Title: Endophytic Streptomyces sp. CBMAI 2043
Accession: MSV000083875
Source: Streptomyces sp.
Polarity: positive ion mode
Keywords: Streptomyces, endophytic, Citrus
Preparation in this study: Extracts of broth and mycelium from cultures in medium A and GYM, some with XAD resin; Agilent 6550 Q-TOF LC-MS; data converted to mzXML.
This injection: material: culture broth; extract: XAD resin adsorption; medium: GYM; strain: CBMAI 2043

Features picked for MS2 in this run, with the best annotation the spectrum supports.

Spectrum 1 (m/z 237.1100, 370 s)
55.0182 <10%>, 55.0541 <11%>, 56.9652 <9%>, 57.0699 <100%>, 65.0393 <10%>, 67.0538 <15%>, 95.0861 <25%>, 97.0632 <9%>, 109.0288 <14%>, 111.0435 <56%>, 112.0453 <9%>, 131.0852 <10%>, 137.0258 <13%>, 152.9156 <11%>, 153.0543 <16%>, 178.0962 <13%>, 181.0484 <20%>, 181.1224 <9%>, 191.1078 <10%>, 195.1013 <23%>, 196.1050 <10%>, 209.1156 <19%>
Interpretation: Composition C13H17O4+; not identified further.
Fragment ions: m/z 55.0182 C3H3O+ | m/z 55.0541 C4H7+ | m/z 57.0699 C4H9+ | m/z 65.0393 C5H5+ | m/z 67.0538 C5H7+ | m/z 95.0861 C7H11+ | m/z 109.0288 C6H5O2+ | m/z 111.0435 C6H7O2+ | m/z 131.0852 C10H11+ | m/z 153.0543 C8H9O3+ (loss of C5H8O) | m/z 181.1224 C11H17O2+ (loss of C2O2) | m/z 195.1013 C11H15O3+ (loss of C2H2O)

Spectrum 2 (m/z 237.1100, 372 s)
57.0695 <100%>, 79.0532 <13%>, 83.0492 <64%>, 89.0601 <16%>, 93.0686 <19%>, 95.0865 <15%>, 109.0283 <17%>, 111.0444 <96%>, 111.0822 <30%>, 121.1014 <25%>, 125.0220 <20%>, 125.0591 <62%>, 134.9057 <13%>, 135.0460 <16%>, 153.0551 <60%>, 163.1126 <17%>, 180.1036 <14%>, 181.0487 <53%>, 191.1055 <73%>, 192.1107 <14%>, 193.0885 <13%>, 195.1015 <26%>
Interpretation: Composition C13H17O4+; not identified further.
Fragment ions: m/z 57.0695 C4H9+ | m/z 83.0492 C5H7O+ | m/z 89.0601 C4H9O2+ | m/z 95.0865 C7H11+ | m/z 109.0283 C6H5O2+ | m/z 111.0444 C6H7O2+ | m/z 121.1014 C9H13+ | m/z 125.0591 C7H9O2+ | m/z 153.0551 C8H9O3+ (loss of C5H8O) | m/z 163.1126 C11H15O+ (loss of C2H2O3) | m/z 181.0487 C9H9O4+ (loss of C4H8) | m/z 195.1015 C11H15O3+ (loss of C2H2O)
Candidates for C13H16O4 [M+H]+, with the chance of each: COc1cc2c(cc1OC)C(=O)CC(C)(C)O2: 18% | CC1(C)CC(=O)C2=C(C1)OC1(C)OC(=O)CC21: 10% | 2-ethyl-5,7-dimethoxy-2,3-dihydrochromen-4-one, CCC1CC(=O)c2c(OC)cc(OC)cc2O1: 4% | something else: 68%

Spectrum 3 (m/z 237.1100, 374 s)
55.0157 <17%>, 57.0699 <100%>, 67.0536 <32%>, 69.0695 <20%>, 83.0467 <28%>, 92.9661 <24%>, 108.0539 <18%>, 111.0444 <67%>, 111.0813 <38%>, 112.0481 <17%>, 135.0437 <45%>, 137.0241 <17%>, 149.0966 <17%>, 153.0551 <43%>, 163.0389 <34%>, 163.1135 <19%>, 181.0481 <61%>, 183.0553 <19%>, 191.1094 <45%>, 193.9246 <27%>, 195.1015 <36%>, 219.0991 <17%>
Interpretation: Composition C13H17O4+; not identified further.
Fragment ions: m/z 57.0699 C4H9+ | m/z 67.0536 C5H7+ | m/z 69.0695 C5H9+ | m/z 111.0444 C6H7O2+ | m/z 111.0813 C7H11O+ | m/z 135.0437 C8H7O2+ | m/z 137.0241 C7H5O3+ | m/z 149.0966 C10H13O+ (loss of C3H4O3) | m/z 153.0551 C8H9O3+ (loss of C5H8O) | m/z 163.0389 C9H7O3+ (loss of C4H10O) | m/z 195.1015 C11H15O3+ (loss of C2H2O)

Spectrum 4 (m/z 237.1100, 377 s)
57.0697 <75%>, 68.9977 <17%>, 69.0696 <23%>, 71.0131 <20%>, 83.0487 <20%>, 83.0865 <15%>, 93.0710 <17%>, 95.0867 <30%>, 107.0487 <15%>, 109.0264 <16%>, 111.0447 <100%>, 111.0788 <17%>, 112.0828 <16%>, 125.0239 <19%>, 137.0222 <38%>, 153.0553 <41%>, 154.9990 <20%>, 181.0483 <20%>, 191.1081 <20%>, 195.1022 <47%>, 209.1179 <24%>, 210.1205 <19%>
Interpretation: Composition C13H17O4+; not identified further.
Fragment ions: m/z 57.0697 C4H9+ | m/z 68.9977 C3HO2+ | m/z 69.0696 C5H9+ | m/z 71.0131 C3H3O2+ | m/z 83.0487 C5H7O+ | m/z 83.0865 C6H11+ | m/z 107.0487 C7H7O+ | m/z 111.0447 C6H7O2+ | m/z 125.0239 C6H5O3+ | m/z 153.0553 C8H9O3+ (loss of C5H8O) | m/z 195.1022 C11H15O3+ (loss of C2H2O) | m/z 209.1179 C12H17O3+ (loss of CO)

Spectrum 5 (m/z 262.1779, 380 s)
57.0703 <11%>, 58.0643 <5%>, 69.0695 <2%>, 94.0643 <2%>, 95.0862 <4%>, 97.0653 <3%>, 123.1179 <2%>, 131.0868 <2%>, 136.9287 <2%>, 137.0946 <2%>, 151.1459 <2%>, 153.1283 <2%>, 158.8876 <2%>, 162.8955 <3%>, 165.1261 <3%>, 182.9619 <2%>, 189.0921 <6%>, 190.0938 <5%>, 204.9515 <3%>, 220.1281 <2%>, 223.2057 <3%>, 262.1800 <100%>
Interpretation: Composition C16H24NO2+; not identified further.
Fragment ions: m/z 57.0703 C4H9+ | m/z 58.0643 C3H8N+ | m/z 69.0695 C5H9+ | m/z 94.0643 C6H8N+ | m/z 95.0862 C7H11+ | m/z 97.0653 C6H9O+ | m/z 123.1179 C9H15+ | m/z 153.1283 C10H17O+ | m/z 189.0921 C12H13O2+ (loss of C4H11N) | m/z 262.1800 precursor

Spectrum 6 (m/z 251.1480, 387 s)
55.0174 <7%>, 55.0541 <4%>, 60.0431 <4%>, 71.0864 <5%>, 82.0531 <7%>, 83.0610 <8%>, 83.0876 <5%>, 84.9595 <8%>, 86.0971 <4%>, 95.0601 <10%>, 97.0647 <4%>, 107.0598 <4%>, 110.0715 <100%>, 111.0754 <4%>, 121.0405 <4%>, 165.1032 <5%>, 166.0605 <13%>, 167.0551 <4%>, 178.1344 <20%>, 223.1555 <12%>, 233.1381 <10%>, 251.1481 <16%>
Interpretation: Composition C12H19N4O2+; not identified further. Class: Carboxylic acids and derivatives.
Fragment ions: m/z 55.0174 C3H3O+ | m/z 55.0541 C4H7+ | m/z 71.0864 C5H11+ | m/z 83.0610 C4H7N2+ | m/z 86.0971 C5H12N+ | m/z 95.0601 C5H7N2+ | m/z 97.0647 C6H9O+ | m/z 110.0715 C5H8N3+ | m/z 165.1032 C9H13N2O+ (loss of C3H6N2O) | m/z 166.0605 C7H8N3O2+ (loss of C5H11N) | m/z 178.1344 C10H16N3+ (loss of C2H3NO2) | m/z 223.1555 C11H19N4O+ (loss of CO) | m/z 251.1481 precursor

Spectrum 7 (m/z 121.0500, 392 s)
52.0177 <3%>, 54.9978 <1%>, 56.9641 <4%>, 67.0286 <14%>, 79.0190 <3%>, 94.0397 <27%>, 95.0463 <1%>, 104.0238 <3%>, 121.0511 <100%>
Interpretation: C5H5N4+; most likely C5H4N4 as [M+H]+. No structure assigned.
Fragment ions: m/z 52.0177 C3H2N+ (loss of C2H3N3) | m/z 67.0286 C3H3N2+ (loss of C2H2N2) | m/z 94.0397 C4H4N3+ (loss of HCN) | m/z 121.0511 precursor
Candidates for C5H4N4 [M+H]+, with the chance of each: Purine, c1ncc2nc[nH]c2n1: 20% | 4-aminopyrimidine-5-carbonitrile, N#Cc1cncnc1N: 9% | N=C1N=Cc2[nH]cnc21 (in silico): 6% | 1H-pyrrolo[2,3-d]imidazol-5-imine, N=C1C=c2[nH]cnc2=N1: 6% | 1,5-dihydropyrazole-4,4-dicarbonitrile, N#CC1(C#N)C=NNC1: 3% | something else: 56%

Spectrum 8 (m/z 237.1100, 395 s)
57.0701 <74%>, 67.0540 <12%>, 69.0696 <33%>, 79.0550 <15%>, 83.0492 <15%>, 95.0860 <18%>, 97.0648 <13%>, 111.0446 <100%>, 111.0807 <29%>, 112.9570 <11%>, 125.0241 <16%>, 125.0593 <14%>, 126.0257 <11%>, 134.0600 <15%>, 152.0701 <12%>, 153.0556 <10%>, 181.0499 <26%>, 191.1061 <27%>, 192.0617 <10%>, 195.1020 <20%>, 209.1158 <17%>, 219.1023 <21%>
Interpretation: Composition C13H17O4+; not identified further.
Fragment ions: m/z 57.0701 C4H9+ | m/z 67.0540 C5H7+ | m/z 69.0696 C5H9+ | m/z 79.0550 C6H7+ | m/z 83.0492 C5H7O+ | m/z 95.0860 C7H11+ | m/z 97.0648 C6H9O+ | m/z 111.0446 C6H7O2+ | m/z 111.0807 C7H11O+ | m/z 125.0241 C6H5O3+ | m/z 125.0593 C7H9O2+ | m/z 153.0556 C8H9O3+ (loss of C5H8O) | m/z 181.0499 C9H9O4+ (loss of C4H8) | m/z 191.1061 C12H15O2+ (loss of CH2O2) | m/z 195.1020 C11H15O3+ (loss of C2H2O) | m/z 219.1023 C13H15O3+ (loss of H2O)

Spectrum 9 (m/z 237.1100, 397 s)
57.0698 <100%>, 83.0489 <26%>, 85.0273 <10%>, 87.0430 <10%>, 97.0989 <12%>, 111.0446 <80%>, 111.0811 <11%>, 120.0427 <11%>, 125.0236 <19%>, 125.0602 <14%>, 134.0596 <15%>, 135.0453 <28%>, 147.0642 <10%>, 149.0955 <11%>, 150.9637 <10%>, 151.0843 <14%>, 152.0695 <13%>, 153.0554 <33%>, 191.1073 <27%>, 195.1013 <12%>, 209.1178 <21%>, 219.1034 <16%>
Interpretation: Composition C13H17O4+; not identified further.
Fragment ions: m/z 57.0698 C4H9+ | m/z 83.0489 C5H7O+ | m/z 111.0446 C6H7O2+ | m/z 111.0811 C7H11O+ | m/z 125.0236 C6H5O3+ | m/z 125.0602 C7H9O2+ | m/z 149.0955 C10H13O+ (loss of C3H4O3) | m/z 153.0554 C8H9O3+ (loss of C5H8O) | m/z 191.1073 C12H15O2+ (loss of CH2O2) | m/z 195.1013 C11H15O3+ (loss of C2H2O) | m/z 209.1178 C12H17O3+ (loss of CO)

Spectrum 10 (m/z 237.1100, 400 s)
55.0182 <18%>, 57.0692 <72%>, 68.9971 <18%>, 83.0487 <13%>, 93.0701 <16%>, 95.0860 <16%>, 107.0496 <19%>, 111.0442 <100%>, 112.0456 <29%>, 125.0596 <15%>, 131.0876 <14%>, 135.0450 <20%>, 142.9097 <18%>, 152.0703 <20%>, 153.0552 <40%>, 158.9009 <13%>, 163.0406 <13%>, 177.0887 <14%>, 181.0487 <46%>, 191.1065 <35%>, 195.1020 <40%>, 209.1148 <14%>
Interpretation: Composition C13H17O4+; not identified further.
Fragment ions: m/z 55.0182 C3H3O+ | m/z 57.0692 C4H9+ | m/z 68.9971 C3HO2+ | m/z 83.0487 C5H7O+ | m/z 93.0701 C7H9+ | m/z 95.0860 C7H11+ | m/z 107.0496 C7H7O+ | m/z 111.0442 C6H7O2+ | m/z 125.0596 C7H9O2+ | m/z 135.0450 C8H7O2+ | m/z 153.0552 C8H9O3+ (loss of C5H8O) | m/z 181.0487 C9H9O4+ (loss of C4H8) | m/z 191.1065 C12H15O2+ (loss of CH2O2) | m/z 195.1020 C11H15O3+ (loss of C2H2O)

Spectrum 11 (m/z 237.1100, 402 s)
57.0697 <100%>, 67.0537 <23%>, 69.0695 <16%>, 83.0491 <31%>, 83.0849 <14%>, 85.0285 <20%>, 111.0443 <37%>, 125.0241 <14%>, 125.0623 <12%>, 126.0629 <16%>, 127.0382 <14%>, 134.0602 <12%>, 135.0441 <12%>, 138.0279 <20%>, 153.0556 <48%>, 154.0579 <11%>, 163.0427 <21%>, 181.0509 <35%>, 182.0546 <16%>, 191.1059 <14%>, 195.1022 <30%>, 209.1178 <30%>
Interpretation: Composition C13H17O4+; not identified further.
Fragment ions: m/z 57.0697 C4H9+ | m/z 67.0537 C5H7+ | m/z 69.0695 C5H9+ | m/z 83.0491 C5H7O+ | m/z 83.0849 C6H11+ | m/z 85.0285 C4H5O2+ | m/z 111.0443 C6H7O2+ | m/z 125.0241 C6H5O3+ | m/z 127.0382 C6H7O3+ | m/z 135.0441 C8H7O2+ | m/z 153.0556 C8H9O3+ (loss of C5H8O) | m/z 191.1059 C12H15O2+ (loss of CH2O2) | m/z 195.1022 C11H15O3+ (loss of C2H2O) | m/z 209.1178 C12H17O3+ (loss of CO)

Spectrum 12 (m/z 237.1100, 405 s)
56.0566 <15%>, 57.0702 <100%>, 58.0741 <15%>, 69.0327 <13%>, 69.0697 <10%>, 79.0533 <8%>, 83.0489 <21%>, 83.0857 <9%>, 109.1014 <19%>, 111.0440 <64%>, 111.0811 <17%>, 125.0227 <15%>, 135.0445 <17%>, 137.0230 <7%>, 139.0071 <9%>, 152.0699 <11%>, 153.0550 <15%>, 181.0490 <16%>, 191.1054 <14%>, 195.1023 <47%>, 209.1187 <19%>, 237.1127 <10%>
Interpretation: Composition C13H17O4+; not identified further.
Fragment ions: m/z 57.0702 C4H9+ | m/z 69.0327 C4H5O+ | m/z 69.0697 C5H9+ | m/z 79.0533 C6H7+ | m/z 83.0489 C5H7O+ | m/z 83.0857 C6H11+ | m/z 109.1014 C8H13+ | m/z 111.0440 C6H7O2+ | m/z 111.0811 C7H11O+ | m/z 125.0227 C6H5O3+ | m/z 135.0445 C8H7O2+ | m/z 137.0230 C7H5O3+ | m/z 153.0550 C8H9O3+ (loss of C5H8O) | m/z 181.0490 C9H9O4+ (loss of C4H8) | m/z 195.1023 C11H15O3+ (loss of C2H2O) | m/z 237.1127 precursor
